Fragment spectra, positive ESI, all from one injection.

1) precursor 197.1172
81.070 29 C6H9+, 95.085 73 C7H11+, 97.065 35 C6H9O+, 107.085 27 C8H11+ (C3H6O3 lost), 109.101 59 C8H13+ (C3H4O3 lost), 119.085 33 C9H11+ (C2H6O3 lost), 121.101 28, 123.080 100, 133.101 31 C10H13+ (CH2O2 + H2O lost), 137.060 26 C8H9O2+ (C3H8O lost), 137.096 99 C9H13O+ (C2H4O2 lost), 139.075 47 C8H11O2+ (C3H6O lost), 179.107 75 C11H15O2+ (H2O lost), 197.117 76 C11H17O3+ precursor
Annotation?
Ion formula C11H17O3+; adduct and structure open. Retention 14.7 min.

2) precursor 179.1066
43.018 22 C2H3O+, 95.085 15 C7H11+ (C4H4O2 lost), 105.070 8 C8H9+ (C3H6O2 lost), 109.101 10 C8H13+ (C3H2O2 lost), 119.085 13 C9H11+ (C2H4O2 lost), 121.065 7 C8H9O+ (C3H6O lost), 121.101 15, 123.080 7, 133.101 22 C10H13+ (CH2O2 lost), 137.096 79 C9H13O+ (C2H2O lost), 151.112 8 C10H15O+ (CO lost), 155.975 12, 161.096 28 C11H13O+ (H2O lost), 179.107 100 C11H15O2+ precursor
Which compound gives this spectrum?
Ion formula C11H15O2+; adduct and structure open. Class: Organooxygen compounds. Retention 14.7 min.

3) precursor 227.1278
69.070 18 C5H9+, 95.085 21 C7H11+, 107.085 23 C8H11+, 109.065 30 C7H9O+, 121.101 54, 123.080 100, 135.080 18 C9H11O+ (C3H8O3 lost), 149.096 42 C10H13O+ (C2H6O3 lost), 163.112 22 C11H15O+ (CH2O2 + H2O lost), 167.107 21 C10H15O2+ (C2H4O2 lost), 169.086 50 C9H13O3+ (C3H6O lost), 191.107 22 C12H15O2+ (2 H2O lost), 202.078 35, 227.127 21 C12H19O4+ precursor
Best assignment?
Ion C12H19O4+, likely [M+H]+ of C12H18O4; structure open. Retention 14.7 min.

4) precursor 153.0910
43.018 20 C2H3O+, 79.054 7 C6H7+ (C3H6O2 lost), 93.070 55 C7H9+ (C2H4O2 lost), 95.049 21 C6H7O+ (C3H6O lost), 107.085 24 C8H11+ (CH2O2 lost), 111.044 7 C6H7O2+ (C3H6 lost), 111.080 100 C7H11O+ (C2H2O lost), 111.968 17, 125.060 10 C7H9O2+ (C2H4 lost), 125.096 15 C8H13O+ (CO lost), 129.979 10, 135.080 18 C9H11O+ (H2O lost), 142.978 7, 153.091 70 C9H13O2+ precursor
Identity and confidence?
Ion formula C9H13O2+; adduct and structure open. Retention 14.7 min.

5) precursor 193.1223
95.085 22 C7H11+ (C5H6O2 lost), 107.085 37 C8H11+ (C4H6O2 lost), 109.101 25 C8H13+ (C4H4O2 lost), 119.085 29 C9H11+ (C3H6O2 lost), 123.080 27, 123.117 23 C9H15+ (C3H2O2 lost), 133.101 44 C10H13+ (C2H4O2 lost), 135.080 45 C9H11O+ (C3H6O lost), 147.117 40 C11H15+ (CH2O2 lost), 151.112 87 C10H15O+ (C2H2O lost), 169.974 30, 170.973 27, 175.112 56 C12H15O+ (H2O lost), 193.122 100 C12H17O2+ precursor
Which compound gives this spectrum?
Ion formula C12H17O2+; adduct and structure open. Retention 14.7 min.

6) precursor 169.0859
43.018 8, 81.070 35 C6H9+ (C3H4O3 lost), 95.086 3, 109.065 100 C7H9O+ (C2H4O2 lost), 111.044 14 C6H7O2+ (C3H6O lost), 123.080 38, 127.075 6 C7H11O2+ (C2H2O lost), 141.091 5, 151.075 4 C9H11O2+ (H2O lost), 169.086 19 C9H13O3+ precursor
What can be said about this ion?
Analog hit: Vanylglycol | COc1cc(C(O)CO)ccc1O | [M+H-H2O]+ | delta +2.0157 | +H2. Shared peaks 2, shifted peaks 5. Ion formula C9H13O3+. The formula is firmer than the structure. Co-elutes with scan 3, which gives this ion as a fragment: possibly formed in the source. Retention 14.8 min.

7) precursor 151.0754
43.018 21 C2H3O+, 45.033 25 C2H5O+, 81.070 33 C6H9+ (C3H2O2 lost), 89.060 18, 93.070 17 C7H9+ (C2H2O2 lost), 95.085 46 C7H11+ (C2O2 lost), 105.070 24 C8H9+ (CH2O2 lost), 107.085 20 C8H11+ (CO2 lost), 109.065 40 C7H9O+ (C2H2O lost), 109.101 49, 123.080 62, 123.117 21, 128.019 19, 151.075 100 C9H11O2+ precursor
Which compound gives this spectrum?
Ion formula C9H11O2+; adduct and structure open. Retention 14.8 min.

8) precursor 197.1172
95.085 79 C7H11+, 97.065 35 C6H9O+, 107.085 28 C8H11+ (C3H6O3 lost), 109.101 56 C8H13+ (C3H4O3 lost), 119.085 35 C9H11+ (C2H6O3 lost), 121.101 32, 123.080 100, 133.101 34 C10H13+ (CH2O2 + H2O lost), 137.060 30 C8H9O2+ (C3H8O lost), 137.096 99 C9H13O+ (C2H4O2 lost), 139.075 52 C8H11O2+ (C3H6O lost), 161.096 29 C11H13O+ (2 H2O lost), 179.107 94 C11H15O2+ (H2O lost), 197.117 87 C11H17O3+ precursor
What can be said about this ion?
Ion formula C11H17O3+; adduct and structure open. Retention 14.8 min.

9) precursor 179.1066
43.018 22 C2H3O+, 95.085 16 C7H11+ (C4H4O2 lost), 105.070 7 C8H9+ (C3H6O2 lost), 109.101 11 C8H13+ (C3H2O2 lost), 119.085 16 C9H11+ (C2H4O2 lost), 121.065 7 C8H9O+ (C3H6O lost), 121.101 15, 123.080 8, 133.101 19 C10H13+ (CH2O2 lost), 137.096 82 C9H13O+ (C2H2O lost), 151.112 10 C10H15O+ (CO lost), 155.975 9, 161.096 25 C11H13O+ (H2O lost), 179.107 100 C11H15O2+ precursor
Identity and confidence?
Ion formula C11H15O2+; adduct and structure open. Class: Organooxygen compounds. Retention 14.8 min.

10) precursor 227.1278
69.070 19 C5H9+, 107.085 26 C8H11+, 109.065 39 C7H9O+, 121.101 50, 123.080 100, 135.080 22 C9H11O+ (C3H8O3 lost), 149.096 48 C10H13O+ (C2H6O3 lost), 149.132 19 C11H17+ (CH2O4 lost), 163.112 21 C11H15O+ (CH2O2 + H2O lost), 167.107 23 C10H15O2+ (C2H4O2 lost), 169.086 50 C9H13O3+ (C3H6O lost), 191.107 25 C12H15O2+ (2 H2O lost), 202.078 38, 227.127 21 C12H19O4+ precursor
Annotation?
Ion C12H19O4+, likely [M+H]+ of C12H18O4; structure open. Retention 14.8 min.

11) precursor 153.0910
43.018 24 C2H3O+, 93.070 56 C7H9+ (C2H4O2 lost), 95.049 22 C6H7O+ (C3H6O lost), 97.065 9 C6H9O+ (C3H4O lost), 107.085 25 C8H11+ (CH2O2 lost), 111.044 9 C6H7O2+ (C3H6 lost), 111.080 100 C7H11O+ (C2H2O lost), 111.968 17, 125.060 13 C7H9O2+ (C2H4 lost), 125.096 16 C8H13O+ (CO lost), 129.979 8, 135.080 20 C9H11O+ (H2O lost), 142.978 8, 153.091 66 C9H13O2+ precursor
What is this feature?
Ion formula C9H13O2+; adduct and structure open. Retention 14.8 min.

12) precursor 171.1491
43.018 12 C2H3O+, 46.065 33 C2H8N+, 55.054 16 C4H7+, 69.070 11 C5H9+, 72.044 34 C3H6NO+ (C6H13N lost), 83.086 32 C6H11+ (C3H8N2O lost), 89.071 56 C3H9N2O+ (C6H10 lost), 93.070 18 C7H9+ (C2H10N2O lost), 111.044 19, 111.080 60 C7H11O+ (C2H8N2 lost), 125.096 21 C8H13O+ (CH6N2 lost), 142.982 17, 153.091 15, 171.149 100 C9H19N2O+ precursor
What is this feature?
Ion C9H19N2O+, likely [M+H]+ of C9H18N2O; structure open. Retention 14.8 min.
Structure candidates for C9H18N2O [M+H]+, most likely first: 3-Cyclohexyl-1,1-dimethylurea, CN(C)C(=O)NC1CCCCC1: 23%; something else: 77%

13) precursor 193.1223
105.070 22 C8H9+ (C4H8O2 lost), 107.085 35 C8H11+ (C4H6O2 lost), 109.101 29 C8H13+ (C4H4O2 lost), 119.085 29 C9H11+ (C3H6O2 lost), 123.080 27, 123.117 20 C9H15+ (C3H2O2 lost), 133.101 43 C10H13+ (C2H4O2 lost), 135.080 45 C9H11O+ (C3H6O lost), 147.117 44 C11H15+ (CH2O2 lost), 151.112 73 C10H15O+ (C2H2O lost), 169.974 25, 170.973 26, 175.112 47 C12H15O+ (H2O lost), 193.122 100 C12H17O2+ precursor
What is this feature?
Ion formula C12H17O2+; adduct and structure open. Retention 14.8 min.

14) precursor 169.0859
43.018 9 C2H3O+, 81.070 34 C6H9+ (C3H4O3 lost), 99.080 4, 109.065 100 C7H9O+ (C2H4O2 lost), 111.044 13 C6H7O2+ (C3H6O lost), 123.080 39, 127.075 6 C7H11O2+ (C2H2O lost), 141.091 5 C8H13O2+ (CO lost), 151.075 3, 169.086 20 C9H13O3+ precursor
Best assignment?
Ion formula C9H13O3+; adduct and structure open. Retention 14.9 min.

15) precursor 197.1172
95.086 64 C7H11+, 97.065 32 C6H9O+, 107.085 27 C8H11+ (C3H6O3 lost), 109.065 27 C7H9O+ (C4H8O2 lost), 109.101 61 C8H13+ (C3H4O3 lost), 119.085 35 C9H11+ (C2H6O3 lost), 121.101 26, 123.080 96, 133.101 35 C10H13+ (CH2O2 + H2O lost), 135.117 26 C10H15+ (CH2O3 lost), 137.096 100 C9H13O+ (C2H4O2 lost), 139.075 41 C8H11O2+ (C3H6O lost), 179.107 85 C11H15O2+ (H2O lost), 197.117 80 C11H17O3+ precursor
What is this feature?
Ion formula C11H17O3+; adduct and structure open. Retention 14.9 min.

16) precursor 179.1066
43.018 20 C2H3O+, 93.070 8 C7H9+ (C4H6O2 lost), 95.085 16 C7H11+ (C4H4O2 lost), 105.070 10 C8H9+ (C3H6O2 lost), 109.101 10 C8H13+ (C3H2O2 lost), 119.085 14 C9H11+ (C2H4O2 lost), 121.101 14, 123.080 8, 133.101 20 C10H13+ (CH2O2 lost), 137.096 76 C9H13O+ (C2H2O lost), 151.112 10 C10H15O+ (CO lost), 155.975 10, 161.096 25 C11H13O+ (H2O lost), 179.107 100 C11H15O2+ precursor
Identity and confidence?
Ion formula C11H15O2+; adduct and structure open. Class: Organooxygen compounds. Retention 14.9 min.

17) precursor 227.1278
95.086 21 C7H11+, 97.065 22 C6H9O+, 107.085 28 C8H11+, 109.065 36 C7H9O+, 121.101 58, 123.080 100, 135.080 19 C9H11O+ (C3H8O3 lost), 149.096 52 C10H13O+ (C2H6O3 lost), 163.112 21 C11H15O+ (CH2O2 + H2O lost), 167.107 22 C10H15O2+ (C2H4O2 lost), 169.086 50 C9H13O3+ (C3H6O lost), 191.107 25 C12H15O2+ (2 H2O lost), 202.078 37, 227.127 23 C12H19O4+ precursor
What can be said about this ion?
Ion C12H19O4+, likely [M+H]+ of C12H18O4; structure open. Retention 14.9 min.

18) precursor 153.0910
43.018 21 C2H3O+, 93.070 56 C7H9+ (C2H4O2 lost), 95.049 22 C6H7O+ (C3H6O lost), 97.065 8 C6H9O+ (C3H4O lost), 107.085 26 C8H11+ (CH2O2 lost), 111.044 8 C6H7O2+ (C3H6 lost), 111.080 100 C7H11O+ (C2H2O lost), 111.968 14, 125.060 14 C7H9O2+ (C2H4 lost), 125.096 14 C8H13O+ (CO lost), 129.979 8, 135.080 19 C9H11O+ (H2O lost), 142.978 9, 153.091 67 C9H13O2+ precursor
What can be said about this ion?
Ion formula C9H13O2+; adduct and structure open. Retention 14.9 min.

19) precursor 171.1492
46.065 34 C2H8N+, 55.054 15 C4H7+, 69.070 12 C5H9+, 72.044 35 C3H6NO+ (C6H13N lost), 83.086 32 C6H11+ (C3H8N2O lost), 89.071 62 C3H9N2O+ (C6H10 lost), 93.070 16 C7H9+ (C2H10N2O lost), 97.065 11 C6H9O+ (C3H10N2 lost), 111.044 19, 111.080 62 C7H11O+ (C2H8N2 lost), 125.096 17 C8H13O+ (CH6N2 lost), 142.982 18, 153.091 12, 171.149 100 C9H19N2O+ precursor
Best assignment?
Ion C9H19N2O+, likely [M+H]+ of C9H18N2O; structure open. Retention 14.9 min.
Structure candidates for C9H18N2O [M+H]+, most likely first: 3-Cyclohexyl-1,1-dimethylurea, CN(C)C(=O)NC1CCCCC1: 12%; something else: 88%

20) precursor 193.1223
107.085 30 C8H11+ (C4H6O2 lost), 109.065 20 C7H9O+ (C5H8O lost), 109.101 26 C8H13+ (C4H4O2 lost), 119.085 29 C9H11+ (C3H6O2 lost), 123.080 25, 123.117 25 C9H15+ (C3H2O2 lost), 133.101 41 C10H13+ (C2H4O2 lost), 135.080 40 C9H11O+ (C3H6O lost), 147.117 38 C11H15+ (CH2O2 lost), 151.112 73 C10H15O+ (C2H2O lost), 169.974 33, 170.973 26, 175.112 50 C12H15O+ (H2O lost), 193.122 100 C12H17O2+ precursor
What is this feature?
Ion formula C12H17O2+; adduct and structure open. Retention 14.9 min.

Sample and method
Mass spectrometer: Orbitrap Exploris 120
Preparation in this study: Positive mode LC-MS/MS on an Orbitrap Exploris 120, data-dependent MS2 acquisition.
Method: positive mode, MS2, Orbitrap Exploris 120
Material: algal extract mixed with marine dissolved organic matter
Project: DOM Interlab LCMS Study - Lab 19
